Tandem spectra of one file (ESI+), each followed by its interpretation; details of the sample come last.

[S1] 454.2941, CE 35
50-100%	89.0594 [C4H9O2+],133.0856,313.2735 [C19H37O3+],314.7193,161.2052,103.9247
10-50%	417.7174,384.3506,144.8714,88.9933,75.9586,85.1055,308.3834,102.9421
ID: Lipid: LPE 16:0 (C21H44NO7P, [M+H]+). RT = 153 s

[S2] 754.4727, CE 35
50-100%	754.4719 [C40H68NO12+ (precursor)]
10-50%	167.1060 [C10H15O2+],185.1166 [C10H17O3+],369.2269 [C20H33O6+],143.0697 [C7H11O3+]
0-10%	111.0799 [C7H11O+],553.3348 [C30H49O9+],93.0694 [C7H9+],121.1006 [C9H13+],149.0958 [C10H13O+],125.0592 [C7H9O2+],704.4872,315.7127,296.0334,194.1692,192.8992,173.0474,89.0593 [C4H9O2+],143.0749,84.1188
ID: Composition C40H68NO12+; not identified further. Likely class: Macrolides and analogues. (p = 1.00). RT = 145 s

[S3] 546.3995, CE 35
50-100%	529.3734 [C29H53O8+ (loss of NH3)],89.0594,403.2322 [C20H35O8+],291.2315 [C19H31O2+],546.4017 [C29H56NO8+ (precursor)],133.0855,121.0645 [C8H9O+],247.2049 [C17H27O+]
10-50%	280.2992 [C19H38N+],165.0905 [C10H13O2+],177.1122,335.2567,87.0438 [C4H7O2+],209.1159 [C12H17O3+],85.1009 [C6H13+],184.0725 [C9H12O4+•],494.0642,233.9505,79.0785,142.8907,234.7866
ID: Composition C29H56NO8+; not identified further. Likely class: Benzene and substituted derivatives. (p = 1.00). RT = 132 s

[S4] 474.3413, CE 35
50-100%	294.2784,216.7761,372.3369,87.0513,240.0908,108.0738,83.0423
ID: No confident match or formula. RT = 132 s

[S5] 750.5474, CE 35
50-100%	750.5455 [C39H72N7O7+ (precursor)],637.4635 [C33H61N6O6+],227.1747 [C12H23N2O2+],298.2116 [C15H28N3O3+]
10-50%	199.1799 [C11H23N2O+],722.5529 [C38H72N7O6+ (loss of CO)],524.3788 [C27H50N5O5+],86.0961 [C5H12N+],340.2590 [C18H34N3O3+],411.2966,479.3578 [C26H47N4O4+],267.2421 [C16H31N2O+],295.2372 [C17H31N2O2+],592.4425 [C32H58N5O5+],185.1280 [C9H17N2O2+],366.2744 [C20H36N3O3+],253.1911 [C14H25N2O2+],408.3221,453.3432 [C24H45N4O4+],154.1583 [C10H20N+]
0-10%	157.1331 [C8H17N2O+],383.3020
ID: C39H72N7O7+; most likely C39H71N7O7 as [M+H]+. No structure assigned. Likely class: Carboxylic acids and derivatives. (p = 0.98). RT = 134 s.
Chance of each structure for C39H71N7O7 [M+H]+: CC(C)CC1NC(=O)C(C)NC(=O)C(CC(C)C)NC(=O)C(CC(C)C)NC(=O)C(CC(C)C)NC(=O)C(CC(C)C)NC(=O)C(CC(C)C)NC1=O (in silico), p=0.13; not listed, p=0.87

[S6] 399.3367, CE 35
50-100%	399.3358 [C26H43N2O+ (precursor)]
10-50%	160.0749 [C10H10NO+],296.2934 [C19H38NO+]
0-10%	121.0643 [C8H9O+],132.0801 [C9H10N+],319.2990 [C22H39O+ (loss of C4H4N2)],240.2678 [C16H34N+],336.3244,83.0851 [C6H11+],69.0695 [C5H9+],132.0442 [C8H6NO+],71.0853 [C5H11+],301.2889 [C22H37+ (loss of C4H6N2O)],118.0645 [C8H8N+],366.8759,355.9417
ID: Formula only (level 4): C26H42N2O, [M+H]+. RT = 149 s

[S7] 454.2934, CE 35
50-100%	313.2731 [C19H37O3+]
10-50%	89.0596 [C4H9O2+],133.0856,105.0695 [C8H9+],111.1275,70.0710
ID: Level 3: LPE 16:0 | C21H44NO7P | [M+H]+. RT = 146 s

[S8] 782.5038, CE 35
50-100%	782.5021 [C42H72NO12+ (precursor)]
10-50%	181.1218 [C11H17O2+],167.1062 [C10H15O2+],383.2426 [C21H35O6+],199.1324 [C11H19O3+],185.1167 [C10H17O3+]
0-10%	125.0957 [C8H13O+],143.0699 [C7H11O3+],111.0801 [C7H11O+],121.1008 [C9H13+],369.2269 [C20H33O6+],93.0696 [C7H9+],107.0853,125.0594,567.3508,365.2325 [C21H33O5+],139.1115,163.1114 [C11H15O+],86.9468,135.1164,581.3670,97.1009
ID: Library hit: Dinactin; C42H68O12; [M+NH4]+; CCC1CC2CCC(O2)C(C)C(=O)OC(C)CC2CCC(O2)C(C)C(=O)OC(CC)CC2CCC(O2)C(C)C(=O)OC(C)CC2CCC(O2)C(C)C(=O)O1. Compound class: Macrolides and analogues. RT = 154 s

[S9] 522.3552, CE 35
50-100%	184.0730 [C5H15NO4P+],522.3560 [C26H53NO7P+ (precursor)],104.1067 [C5H14NO+]
10-50%	86.0961 [C5H12N+],504.3457
0-10%	124.9994 [C2H6O4P+],133.0857,175.1279,222.1975,139.8214
ID: Fragments are those of a lysophosphatidylcholine. Mass fits LPC 18:1, C26H52NO7P, as [M+H]+. The chain is known only by its carbons and double bonds. RT = 148 s

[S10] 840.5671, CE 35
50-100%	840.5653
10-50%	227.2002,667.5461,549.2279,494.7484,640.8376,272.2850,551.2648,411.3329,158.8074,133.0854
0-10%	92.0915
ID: Unassigned. RT = 147 s

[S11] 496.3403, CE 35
50-100%	184.0730 [C5H15NO4P+]
10-50%	283.1750,89.0594,133.0856,241.2160 [C15H29O2+],103.0387 [C4H7O3+],496.3420 [C24H51NO7P+ (precursor)],124.9994 [C2H6O4P+],86.0961 [C5H12N+]
0-10%	177.1118,71.0853 [C5H11+],104.1067 [C5H14NO+],227.1998 [C14H27O2+],87.0439 [C4H7O2+],479.3582,85.1009 [C6H13+],103.0749 [C5H11O2+],479.3943,297.1535,451.3641,147.0649,109.1011
ID: Composition C24H51NO7P+; not identified further. Likely class: Glycerophospholipids. (p = 1.00). RT = 140 s

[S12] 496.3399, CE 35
50-100%	184.0729 [C5H15NO4P+],496.3394 [C24H51NO7P+ (precursor)],104.1067 [C5H14NO+]
10-50%	283.1748,89.0595,133.0856,86.0962 [C5H12N+],103.0387,241.2158,478.3295 [C24H49NO6P+ (loss of H2O)]
0-10%	124.9995 [C2H6O4P+],71.0853,177.1118,85.1010,297.1531,479.3932,479.3570,313.2737 [C19H37O3+],451.3634,87.0438,227.2004,195.1227
ID: Tentative: LPC 16:0 (C24H50NO7P, [M+H]+). Branching and the place of the chain on the backbone are not determined. Belongs to lysophosphatidylcholine. RT = 146 s

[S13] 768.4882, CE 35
50-100%	768.4877 [C41H70NO12+ (precursor)]
10-50%	167.1061 [C10H15O2+],185.1166 [C10H17O3+],369.2270 [C20H33O6+],111.0800 [C7H11O+],181.1216 [C11H17O2+],121.1006 [C9H13+],143.0697 [C7H11O3+]
0-10%	383.2426 [C21H35O6+],199.1324 [C11H19O3+],93.0695 [C7H9+],125.0956 [C8H13O+],125.0592 [C7H9O2+],567.3544,553.3390,139.1112 [C9H15O+],107.0850 [C8H11+],149.0955 [C10H13O+],203.1274 [C10H19O4+],183.1013 [C10H15O3+],206.1543,240.7654
ID: Neutral formula C41H66O12 ([M+NH4]+); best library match Monactin, SMILES C1C(C)OC(=O)C(C)C2CCC(CC(CC)OC(=O)C(C)C3CCC(CC(C)OC(=O)C(C)C4CCC(CC(C)OC(=O)C(C)C5CCC1O5)O4)O3)O2. Compound class: Phenylpropanoids and polyketides > Macrolides and analogues. RT = 154 s

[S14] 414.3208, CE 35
50-100%	125.0957 [C8H13O+]
10-50%	105.0695 [C8H9+],199.1120 [C14H15O+],107.0850 [C8H11+],70.0765,180.1530,314.0987,78.9390,82.0398,65.9361
ID: Composition C23H44NO5+; not identified further. (p = 0.90). RT = 122 s.
Chance of each structure for C23H40O5 [M+NH4]+: Pimilprost, CCCCC(C)CC(O)C=CC1C(O)CC2CC(CCOCC(=O)OC)CC21, p=0.29; not listed, p=0.71

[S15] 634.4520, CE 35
50-100%	89.0594 [C4H9O2+],617.4245 [C33H61O10+ (loss of NH3)],634.4512 [C33H64NO10+ (precursor)],133.0855,291.2310 [C19H31O2+]
10-50%	247.2051 [C17H27O+],177.1115 [C8H17O4+],121.0644 [C8H9O+],491.2841 [C24H43O10+],165.0907 [C10H13O2+],335.2572 [C21H35O3+],147.0800 [C10H11O+],87.0437 [C4H7O2+],85.1009 [C6H13+],135.0799 [C9H11O+],131.0699 [C6H11O3+],221.1379 [C10H21O5+],149.0957 [C10H13O+]
0-10%	191.1061 [C12H15O2+],209.1164 [C12H17O3+],536.4993,317.2475
ID: [M+NH4]+ of C33H60O10. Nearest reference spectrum Nonoxynol-9, CCCCCCCCCc1ccc(OCCOCCOCCOCCOCCOCCOCCOCCOCCO)cc1; the fit is partial, so an isomer is as likely. Compound class: Benzenoids / Phenol ethers. RT = 133 s

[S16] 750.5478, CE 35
50-100%	750.5474 [C39H72N7O7+ (precursor)],637.4639 [C33H61N6O6+],227.1750 [C12H23N2O2+]
10-50%	199.1801 [C11H23N2O+],298.2120 [C15H28N3O3+],524.3799 [C27H50N5O5+],411.2967,722.5529 [C38H72N7O6+ (loss of CO)],86.0962 [C5H12N+],267.2426 [C16H31N2O+],340.2594 [C18H34N3O3+],295.2375 [C17H31N2O2+],185.1281 [C9H17N2O2+],366.2756,479.3593,253.1906 [C14H25N2O2+],592.4421 [C32H58N5O5+],408.3223,225.1958 [C13H25N2O+],383.3018,154.1587 [C10H20N+],609.4688
ID: C39H72N7O7+; most likely C39H71N7O7 as [M+H]+. No structure assigned. Likely class: Carboxylic acids and derivatives. (p = 0.99). RT = 130 s.
Chance of each structure for C39H71N7O7 [M+H]+: CC(C)CC1NC(=O)C(C)NC(=O)C(CC(C)C)NC(=O)C(CC(C)C)NC(=O)C(CC(C)C)NC(=O)C(CC(C)C)NC(=O)C(CC(C)C)NC1=O (in silico), p=0.13; not listed, p=0.87

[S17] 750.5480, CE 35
50-100%	750.5471 [C39H72N7O7+ (precursor)],637.4636 [C33H61N6O6+],227.1750 [C12H23N2O2+]
10-50%	199.1801 [C11H23N2O+],298.2119 [C15H28N3O3+],722.5526 [C38H72N7O6+ (loss of CO)],524.3800 [C27H50N5O5+],411.2965,86.0962 [C5H12N+],267.2426 [C16H31N2O+],295.2374 [C17H31N2O2+],185.1281 [C9H17N2O2+],253.1906 [C14H25N2O2+],366.2754,340.2593 [C18H34N3O3+],479.3589 [C26H47N4O4+],408.3221,592.4424 [C32H58N5O5+],225.1957 [C13H25N2O+],154.1587 [C10H20N+],383.3019,705.5259 [C38H69N6O6+ (loss of CH3NO)]
ID: C39H72N7O7+; most likely C39H71N7O7 as [M+H]+. No structure assigned. Likely class: Carboxylic acids and derivatives. (p = 0.99). RT = 124 s.
Chance of each structure for C39H71N7O7 [M+H]+: CC(C)CC1NC(=O)C(C)NC(=O)C(CC(C)C)NC(=O)C(CC(C)C)NC(=O)C(CC(C)C)NC(=O)C(CC(C)C)NC(=O)C(CC(C)C)NC1=O (in silico), p=0.13; not listed, p=0.87

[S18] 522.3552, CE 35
50-100%	184.0730 [C5H15NO4P+]
10-50%	522.3552 [C26H53NO7P+ (precursor)],86.0962 [C5H12N+]
0-10%	104.1066 [C5H14NO+],124.9996 [C2H6O4P+],89.0594,133.0857,73.0645,251.7985,87.0439,76.0195,70.9312
ID: LPC 18:1, C26H52NO7P, [M+H]+; lysophosphatidylcholine by its class-specific fragments. RT = 142 s

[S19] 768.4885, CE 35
50-100%	768.4871 [C41H70NO12+ (precursor)]
10-50%	167.1063 [C10H15O2+],185.1168 [C10H17O3+],369.2273 [C20H33O6+]
0-10%	181.1219 [C11H17O2+],111.0802 [C7H11O+],143.0699 [C7H11O3+],199.1326 [C11H19O3+],383.2427 [C21H35O6+],121.1009 [C9H13+],93.0696 [C7H9+],125.0958 [C8H13O+],125.0594 [C7H9O2+],567.3514 [C31H51O9+],149.0957 [C10H13O+],553.3339,107.0852 [C8H11+],588.3624,97.1009,432.3002,715.8679,139.1116 [C9H15O+]
ID: [M+NH4]+, C41H66O12, CCC1CC2CCC(O2)C(C)C(=O)OC(C)CC2CCC(O2)C(C)C(=O)OC(C)CC2CCC(O2)C(C)C(=O)OC(C)CC2CCC(O2)C(C)C(=O)O1, Monactin [level 2]. Class: Phenylpropanoids and polyketides > Macrolides and analogues. RT = 147 s

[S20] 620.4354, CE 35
50-100%	620.4385 [C32H62NO10+ (precursor)]
10-50%	89.0595 [C4H9O2+],603.4072 [C32H59O10+ (loss of NH3)],277.2150 [C18H29O2+]
0-10%	233.1898 [C16H25O+],227.1998 [C14H27O2+],133.0859,617.0309,403.7282,105.1417,140.8946
ID: C32H62NO10+; most likely C32H58O10 as [M+NH4]+. No structure assigned. (p = 0.93). RT = 151 s.
Chance of each structure for C32H58O10 [M+NH4]+: Igepal CA, CC(C)(C)CC(C)(C)c1ccc(OCCOCCOCCOCCOCCOCCOCCOCCOCCO)cc1, p=0.36; CCCCCCCCc1ccc(OCCOCCOCCOCCOCCOCCOCCOCCOCCO)cc1, p=0.17; CCCCCCCCc1ccccc1OCCOCCOCCOCCOCCOCCOCCOCCOCCO, p=0.03; not listed, p=0.44

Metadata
Organism: Homo sapiens
Instrument: Obitrap ID-X Tribrid
Decomposition stage: Skeletonised
Method: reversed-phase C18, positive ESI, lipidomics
Clinical group: deceased body donor
Material: tibial bone
Time: 219 days post-mortem
Study: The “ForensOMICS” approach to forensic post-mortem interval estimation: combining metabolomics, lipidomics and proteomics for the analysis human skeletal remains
